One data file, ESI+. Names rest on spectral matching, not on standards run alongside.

dict(spectrumId=1, charge="1+", precursorMz=438.1365, mzs=np.array([84.0441, 102.0546, 104.0526, 122.0599, 130.0498, 131.0161, 133.0316, 150.0582, 159.0585, 160.0425, 168.0656, 170.0634, 216.0694, 261.0909, 262.0747, 271.0752, 279.1019, 420.1270]), intensities=np.array([20, 21, 100, 20, 27, 7, 53, 93, 9, 9, 35, 9, 54, 8, 31, 28, 32, 9]), ann=["C4H6NO+", "C4H8NO2+", "C4H10NS+", "C7H8NO+", "C5H8NO3+", "C5H7O2S+", "C5H9O2S+", "C5H12NO2S+", "C6H11N2OS+", "C6H10NO2S+", "C8H10NO3+", "C8H12NOS+", "C9H14NO3S+", "C10H17N2O4S+", "C10H16NO5S+", "C11H15N2O4S+", "", "C16H26N3O6S2+ (loss of H2O)"])
C16H28N3O7S2+; most likely C16H27N3O7S2 as [M+H]+. No structure assigned. RT 3.8 min.
Structure candidates for C16H27N3O7S2 [M+H]+, most likely first: CSCCC(NC(=O)CCC(NC(=O)C(CCSC)NC=O)C(=O)O)C(=O)O (in silico) 18% | something else 82%

dict(spectrumId=2, charge="1+", precursorMz=356.1339, mzs=np.array([84.0443, 97.0284, 102.0548, 110.0600, 113.0597, 128.0705, 130.0497, 139.0389, 148.0605, 155.0700, 156.0653, 174.0762, 193.0858, 199.0597, 209.0807, 246.1121, 310.1284, 356.1335]), intensities=np.array([32, 5, 8, 6, 12, 6, 13, 4, 4, 7, 44, 13, 4, 7, 100, 5, 6, 5]), ann=["C4H6NO+", "C5H5O2+", "C4H8NO2+", "C6H8NO+", "C6H9O2+", "C6H10NO2+", "C5H8NO3+", "C7H7O3+", "C5H10NO4+", "C8H11O3+", "C7H10NO3+", "C7H12NO4+", "C11H13O3+", "C9H11O5+", "C11H13O4+", "C14H16NO3+", "C15H20NO6+ (loss of CH2O2)", "C16H22NO8+ precursor"])
C16H22NO8+; most likely C16H21NO8 as [M+H]+. No structure assigned. RT 3.8 min.

dict(spectrumId=3, charge="1+", precursorMz=635.3401, mzs=np.array([86.0961, 211.1435, 217.1182, 296.1615, 314.1286, 314.1711, 419.2290, 427.2558]), intensities=np.array([14, 4, 39, 10, 4, 100, 6, 10]), ann=["C5H12N+", "C11H19N2O2+", "C9H17N2O4+", "", "C20H16N3O+", "C14H24N3O5+", "C21H31N4O5+", "C20H35N4O6+"])
C30H47N6O9+; most likely C30H46N6O9 as [M+H]+. No structure assigned. Class: Polypeptides. RT 3.8 min.
Structure candidates for C30H46N6O9 [M+H]+, most likely first: CC(C)CC(NC(=O)C1CCCN1C(=O)C1CCC(=O)N1)C(=O)N1CCCC1C(=O)N1CCCC1C(=O)NC(C(=O)O)C(C)O (in silico) 13% | CCC(C)C(NC(=O)C1CCCN1C(=O)C1CCC(=O)N1)C(=O)N1CCCC1C(=O)N1CCCC1C(=O)NC(C(=O)O)C(C)O (in silico) 3% | something else 84%

dict(spectrumId=4, charge="1+", precursorMz=321.1447, mzs=np.array([83.0489, 85.0169, 118.0412, 161.0600, 166.0495, 178.0861, 239.1030, 240.0870]), intensities=np.array([51, 5, 6, 9, 7, 6, 100, 59]), ann=["C5H7O+", "", "", "C10H9O2+", "C8H8NO3+", "C10H12NO2+", "C11H15N2O4+ (loss of C5H6O)", "C11H14NO5+ (loss of C5H7N)"])
C16H21N2O5+; most likely C16H20N2O5 as [M+H]+. No structure assigned. RT 3.8 min.

dict(spectrumId=5, charge="1+", precursorMz=251.1027, mzs=np.array([60.0443, 70.0286, 74.0236, 88.0392, 94.0650, 99.0076, 104.0494, 110.0716, 120.0445, 130.0499, 132.0444, 136.0760, 146.0602, 150.0551, 158.0448, 174.0553, 192.0657]), intensities=np.array([19, 20, 4, 72, 69, 11, 7, 4, 20, 4, 5, 7, 100, 8, 5, 25, 6]), ann=["C2H6NO+", "C3H4NO+", "C2H4NO2+", "C3H6NO2+", "C6H8N+ from *c1ccccc1N", "C4H3O3+", "C7H6N+", "", "C7H6NO+ from *C(=O)c1ccccc1N", "C5H8NO3+ from *CC(NC(C)=O)C(=O)O", "C8H6NO+", "C8H10NO+ from *CC(=O)c1ccccc1N", "C9H8NO+", "C8H8NO2+", "C6H8NO4+ from *C(=O)CC(NC(C)=O)C(=O)O", "C10H8NO2+ (loss of C2H7NO2)", "C10H10NO3+ from *C(CC(=O)c1ccccc1N)C(=O)O"])
C12H14N2O4, [M+H]+, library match (level 2). SMILES C(CC(=O)c1ccccc1N)(NC(C)=O)C(=O)O. RT 3.9 min.

dict(spectrumId=6, charge="1+", precursorMz=233.0922, mzs=np.array([60.0443, 72.0807, 74.0600, 84.0444, 86.0965, 120.0444, 120.0811, 132.0452, 146.0602, 151.8671, 174.0558, 215.0559, 220.7637]), intensities=np.array([17, 5, 8, 5, 10, 15, 6, 7, 100, 5, 23, 5, 4]), ann=["C2H6NO+", "", "C3H8NO+", "C4H6NO+", "", "C7H6NO+", "C8H10N+", "C8H6NO+", "C9H8NO+ (loss of C3H5NO2)", "", "C10H8NO2+ (loss of C2H5NO)", "", ""])
C12H13N2O3+; most likely C12H12N2O3 as [M+H]+. No structure assigned. RT 3.9 min.

dict(spectrumId=7, charge="1+", precursorMz=174.0552, mzs=np.array([57.0699, 68.0494, 72.9372, 82.0651, 91.0542, 95.0488, 106.0650, 118.0652, 128.0493, 130.0647, 132.0444, 132.0809, 144.0813, 145.0886, 146.0602, 158.0961, 159.1049, 174.0555]), intensities=np.array([7, 10, 6, 11, 17, 7, 7, 54, 18, 6, 21, 34, 11, 10, 100, 8, 8, 7]), ann=["", "", "", "", "C7H7+ (loss of C3HNO2)", "", "", "C8H8N+ (loss of C2O2)", "C9H6N+ (loss of CH2O2)", "C9H8N+ (loss of CO2)", "C8H6NO+ (loss of C2H2O)", "", "", "", "C9H8NO+ (loss of CO)", "", "", "C10H8NO2+ precursor"])
Composition C10H8NO2+; not identified further. May be an in-source fragment. RT 3.9 min.

dict(spectrumId=8, charge="1+", precursorMz=284.1497, mzs=np.array([57.0697, 67.0541, 84.0443, 85.0284, 97.0522, 98.0600, 108.0807, 109.1012, 124.0758, 136.0759, 137.0964, 153.1152, 164.0710, 182.0817, 192.1387, 210.0766, 228.0873, 284.1506]), intensities=np.array([20, 19, 46, 19, 20, 39, 19, 61, 47, 100, 32, 20, 45, 59, 71, 22, 51, 64]), ann=["C4H9+", "C5H7+", "C4H6NO+", "C4H5O2+", "", "C5H8NO+", "C7H10N+", "C8H13+", "C7H10NO+", "C8H10NO+", "C9H13O+", "", "C9H10NO2+", "C9H12NO3+", "C12H18NO+ (loss of C2H4O4)", "C10H12NO4+ (loss of C4H10O)", "C10H14NO5+ (loss of C4H8)", "C14H22NO5+ precursor"])
Composition C14H22NO5+; not identified further. Class: Carboxylic acids and derivatives. RT 3.9 min.

dict(spectrumId=9, charge="1+", precursorMz=328.1866, mzs=np.array([70.0649, 86.0962, 116.0705, 225.2181, 229.1552, 258.8839, 309.2963]), intensities=np.array([93, 65, 100, 3, 8, 3, 4]), ann=["C4H8N+", "C5H12N+", "C5H10NO2+", "", "C11H21N2O3+ (loss of C4H5NO2)", "", ""])
C15H26N3O5+; most likely C15H25N3O5 as [M+H]+. No structure assigned. RT 3.9 min.

dict(spectrumId=10, charge="1+", precursorMz=514.2878, mzs=np.array([70.0648, 72.0805, 86.0961, 159.0762, 187.0713, 187.1078, 187.1442, 213.1234, 215.1391, 229.1550]), intensities=np.array([40, 14, 4, 6, 4, 14, 6, 7, 5, 100]), ann=["C4H8N+", "C4H10N+", "C5H12N+", "C6H11N2O3+", "", "C8H15N2O3+", "C9H19N2O2+", "C10H17N2O3+", "C10H19N2O3+", "C11H21N2O3+"])
Composition C23H40N5O8+; not identified further. RT 3.9 min.

dict(spectrumId=11, charge="1+", precursorMz=319.1293, mzs=np.array([84.0441, 86.0961, 87.0995, 103.0540, 120.0805, 130.0496, 186.0913, 188.0706, 189.0735]), intensities=np.array([23, 13, 4, 3, 100, 44, 57, 4, 5]), ann=["C4H6NO+", "C5H12N+", "", "", "C8H10N+", "C5H8NO3+", "C12H12NO+", "C11H10NO2+", ""])
Composition C16H19N2O5+; not identified further. RT 3.9 min.
Structure candidates, most likely first: CC(=O)NC(CCC(=O)NC(Cc1ccccc1)C(=O)O)C(=O)O as [M+H-H2O]+ (in silico) 13% | CC(=O)NC(Cc1ccccc1)C(=O)NC(CCC(=O)O)C(=O)O as [M+H-H2O]+ 7% | CC(=O)NC(Cc1ccccc1)C(=O)N1C(=O)CCC1C(=O)O as [M+H]+ (in silico) 4% | something else 76%

dict(spectrumId=12, charge="1+", precursorMz=337.1395, mzs=np.array([84.0441, 120.0805, 130.0496, 166.0862, 186.0912, 232.0968]), intensities=np.array([30, 97, 100, 20, 31, 4]), ann=["C4H6NO+", "C8H10N+", "C5H8NO3+", "C9H12NO2+", "C12H12NO+", "C13H14NO3+"])
C16H21N2O6+; most likely C16H20N2O6 as [M+H]+. No structure assigned. RT 3.9 min.
Structure candidates for C16H20N2O6 [M+H]+, most likely first: CC(=O)NC(CCC(=O)NC(Cc1ccccc1)C(=O)O)C(=O)O (in silico) 19% | something else 81%

dict(spectrumId=13, charge="1+", precursorMz=359.1212, mzs=np.array([86.0960, 152.0310, 155.1180, 183.1133, 188.0685, 194.0424, 200.1393, 212.0532, 248.1895, 254.0786, 359.1219]), intensities=np.array([18, 3, 8, 4, 13, 18, 12, 100, 4, 3, 22]), ann=["C5H12N+", "", "C8H15N2O+", "", "C9H11NNaO2+", "C7H9NNaO4+", "", "C7H11NNaO5+", "", "", "C16H20N2NaO6+ precursor"])
C16H20N2NaO6+; most likely C16H20N2O6 as [M+Na]+. No structure assigned. Another ion of the same compound would help confirm this. RT 3.9 min.

dict(spectrumId=14, charge="1+", precursorMz=556.2746, mzs=np.array([86.0959, 98.1376, 138.0517, 213.1233, 215.1393, 219.8920, 230.0916, 235.1058, 249.0863, 316.1620, 344.1590, 348.1913, 362.1688, 459.2227, 556.2757]), intensities=np.array([8, 4, 6, 6, 8, 4, 4, 12, 4, 8, 6, 5, 28, 57, 100]), ann=["C5H12N+", "", "", "C10H17N2O3+", "C10H19N2O3+", "", "C12H12N3O2+", "C10H16N2NaO3+", "C12H13N2O4+", "", "", "C18H26N3O4+", "C16H25N3NaO5+", "", "C26H39N5NaO7+ precursor"])
C26H39N5NaO7+; most likely C26H39N5O7 as [M+Na]+. No structure assigned. RT 3.9 min.
Structure candidates for C26H39N5O7 [M+Na]+, most likely first: CCC(C)C(NC(=O)C1CCCN1C(=O)C1CCC(=O)N1)C(=O)N1CCCC1C(=O)N1CCCC1C(=O)O (in silico) 9% | CC(C)CC(NC(=O)C1CCCN1C(=O)C1CCC(=O)N1)C(=O)N1CCCC1C(=O)N1CCCC1C(=O)O (in silico) 4% | something else 87%

dict(spectrumId=15, charge="1+", precursorMz=215.1393, mzs=np.array([55.0540, 56.0493, 67.0539, 69.0696, 70.0648, 79.0540, 81.0695, 91.0539, 93.0695, 95.0852, 99.0550, 109.1009, 111.0551, 136.1121, 137.0959, 154.1227, 179.1180, 197.1285]), intensities=np.array([10, 7, 31, 29, 24, 7, 11, 8, 11, 35, 22, 27, 10, 21, 8, 10, 43, 100]), ann=["C4H7+", "C3H6N+", "C5H7+", "C5H9+", "C4H8N+", "C6H7+", "C6H9+", "C7H7+", "C7H9+", "C7H11+", "C4H7N2O+", "C8H13+", "C5H7N2O+", "C9H14N+ (loss of CH5NO3)", "C9H13O+ (loss of CH6N2O2)", "C9H16NO+ (loss of CH3NO2)", "C10H15N2O+ (loss of 2 H2O)", "C10H17N2O2+ (loss of H2O)"])
Composition C10H19N2O3+; not identified further. RT 3.9 min.

dict(spectrumId=16, charge="1+", precursorMz=197.1284, mzs=np.array([55.0541, 56.0493, 67.0541, 69.0697, 70.0649, 72.0806, 79.0539, 81.0697, 93.0697, 95.0855, 98.0599, 99.0552, 109.1010, 111.0553, 124.1122, 136.1120, 179.1180, 197.1286]), intensities=np.array([27, 13, 58, 30, 92, 53, 17, 21, 18, 35, 17, 34, 33, 19, 14, 23, 46, 100]), ann=["C4H7+", "C3H6N+", "C5H7+", "C5H9+", "C4H8N+", "C4H10N+", "C6H7+", "C6H9+", "C7H9+", "C7H11+", "C5H8NO+ (loss of C5H9NO)", "C4H7N2O+ (loss of C6H10O)", "C8H13+ (loss of C2H4N2O2)", "C5H7N2O+ (loss of C5H10O)", "C8H14N+ (loss of C2H3NO2)", "C9H14N+ (loss of CH3NO2)", "C10H15N2O+ (loss of H2O)", "C10H17N2O2+ precursor"])
Composition C10H17N2O2+; not identified further. RT 4.0 min.

dict(spectrumId=17, charge="1+", precursorMz=294.1318, mzs=np.array([70.0651, 117.0698, 194.0427, 256.0311, 276.1219, 294.1323]), intensities=np.array([6, 6, 100, 4, 12, 64]), ann=["C4H8N+", "C9H9+", "C7H9NNaO4+", "", "", "C13H21NNaO5+ precursor"])
Composition C13H21NNaO5+; not identified further. RT 4.0 min.

dict(spectrumId=18, charge="1+", precursorMz=254.1388, mzs=np.array([55.0542, 57.0698, 69.0333, 69.0697, 79.0542, 81.0697, 83.0491, 84.0443, 97.1012, 107.0855, 114.0548, 125.0962, 130.0500, 148.0762, 194.0813]), intensities=np.array([15, 23, 18, 3, 6, 7, 3, 100, 5, 24, 3, 48, 69, 4, 5]), ann=["C4H7+", "C4H9+", "C4H5O+", "", "C6H7+", "C6H9+", "", "C4H6NO+", "C7H13+", "C8H11+", "", "C8H13O+", "C5H8NO3+", "", "C10H12NO3+ (loss of C3H8O)"])
Composition C13H20NO4+; not identified further. RT 4.0 min.

dict(spectrumId=19, charge="1+", precursorMz=194.1177, mzs=np.array([58.0654, 60.0446, 91.0546, 105.0702, 107.0497, 115.0550, 117.0705, 134.0973, 135.0450, 148.0760, 152.1081, 194.1191]), intensities=np.array([20, 9, 100, 3, 7, 4, 83, 7, 34, 4, 13, 8]), ann=["C3H8N+", "C2H6NO+", "C7H7+", "", "C7H7O+ (loss of C4H9NO)", "", "C9H9+ (loss of C2H7NO2)", "C9H12N+ (loss of C2H4O2)", "C8H7O2+ (loss of C3H9N)", "", "", "C11H16NO2+ precursor"])
C11H16NO2+; most likely C11H15NO2 as [M+H]+. No structure assigned. RT 4.0 min.
Structure candidates for C11H15NO2 [M+H]+, most likely first: (2-amino-3-phenylpropyl) acetate, CC(=O)OCC(N)Cc1ccccc1 (in silico) 14% | something else 86%

dict(spectrumId=20, charge="1+", precursorMz=408.2137, mzs=np.array([70.0650, 84.0444, 86.0600, 86.0963, 120.0808, 130.0498, 131.0497, 132.1020, 165.1027, 197.1481, 198.1129, 244.1190, 261.1453, 277.1199, 295.1303, 362.2060, 408.2158]), intensities=np.array([3, 8, 3, 45, 100, 6, 4, 49, 4, 3, 12, 7, 40, 6, 4, 3, 4]), ann=["", "C4H6NO+", "", "C5H12N+", "C8H10N+", "C5H8NO3+", "C9H7O+", "C6H14NO2+", "", "", "C10H16NO3+", "", "C11H21N2O5+", "", "", "", "C20H30N3O6+ precursor"])
C20H30N3O6+; most likely C20H29N3O6 as [M+H]+. No structure assigned. RT 4.0 min.
Structure candidates for C20H29N3O6 [M+H]+, most likely first: CC(C)CC(NC(=O)CCC(NC(=O)C(N)Cc1ccccc1)C(=O)O)C(=O)O (in silico) 16% | something else 84%

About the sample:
Source: Amycolatopsis japonicum
Instrument: Orbitrap ID-X
Study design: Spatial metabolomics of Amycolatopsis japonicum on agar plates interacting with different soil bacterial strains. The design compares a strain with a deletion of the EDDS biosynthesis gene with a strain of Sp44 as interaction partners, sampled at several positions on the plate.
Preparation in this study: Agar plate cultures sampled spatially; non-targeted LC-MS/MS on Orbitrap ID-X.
Sample metadata: setting: agar plate
Data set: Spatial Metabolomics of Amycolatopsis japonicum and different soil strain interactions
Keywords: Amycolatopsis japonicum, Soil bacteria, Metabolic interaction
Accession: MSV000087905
